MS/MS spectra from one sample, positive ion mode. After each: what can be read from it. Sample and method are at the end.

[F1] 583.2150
583.2147  100.00 "C29H36NaO11+ (precursor)"; 523.1942  80.42 "C27H32NaO9+ (C2H4O2 lost)"; 463.1727  38.23 "C25H28NaO7+ (C4H8O4 lost)"; 363.1200  29.52 "C20H20NaO5+"; 83.0498  15.43 "C5H7O+"; 263.0685  7.20 "C15H12NaO3+"; 423.1425  6.13; 241.0851  5.29 "C15H13O3+"; 55.0550  3.97 "C4H7+"
-> Likely formula C29H36O11 ([M+Na]+, ion C29H36NaO11+). (p = 0.99). tR 7.9 min.

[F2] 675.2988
675.2986  100.00 "C33H48NaO13+ (precursor)"; 83.0497  65.09 "C5H7O+"; 615.2779  53.81 "C31H44NaO11+ (C2H4O2 lost)"; 515.2253  24.28 "C26H36NaO9+ (C7H12O4 lost)"; 55.0551  14.39 "C4H7+"; 499.2302  9.50 "C26H36NaO8+ (C7H12O5 lost)"; 399.1772  8.25 "C21H28NaO6+"; 401.1934  6.70 "C21H30NaO6+"; 245.1173  5.09 "C15H17O3+"; 199.1118  4.97 "C14H15O+"; 227.1067  4.39 "C15H15O2+"; 461.2134  4.08 "C23H34NaO8+"; 559.2503  3.28 "C28H40NaO10+ (C5H8O3 lost)"; 259.1332  2.97 "C16H19O3+"; 415.1713  2.48; 215.1070  2.26; 217.1230  2.24
-> Likely formula C33H48O13 ([M+Na]+, ion C33H48NaO13+). (p = 0.95). tR 7.9 min.

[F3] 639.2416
579.2203  100.00 "C30H36NaO10+ (C2H4O2 lost)"; 639.2408  93.31 "C32H40NaO12+ (precursor)"; 479.1679  87.40 "C25H28NaO8+ (C7H12O4 lost)"; 83.0498  23.60 "C5H7O+"; 363.1203  23.18 "C20H20NaO5+"; 379.1154  20.21 "C20H20NaO6+"; 263.0674  14.62 "C15H12NaO3+"; 55.0551  6.25 "C4H7+"; 139.0367  6.12 "C5H8NaO3+"; 241.0861  6.11 "C15H13O3+"; 211.0754  6.05 "C14H11O2+"; 233.0572  3.71; 213.0907  3.54
-> Likely formula C32H40O12 ([M+Na]+, ion C32H40NaO12+). (p = 0.99). tR 7.9 min.

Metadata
Organism or sample type: Arnoglossum plantagineum
MS platform: Orbitrap Fusion
Study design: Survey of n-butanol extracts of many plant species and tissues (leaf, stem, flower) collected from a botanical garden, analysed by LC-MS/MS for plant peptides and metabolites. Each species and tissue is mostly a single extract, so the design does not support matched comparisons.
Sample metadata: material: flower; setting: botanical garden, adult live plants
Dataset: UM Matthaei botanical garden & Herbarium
Keywords: Plant peptides
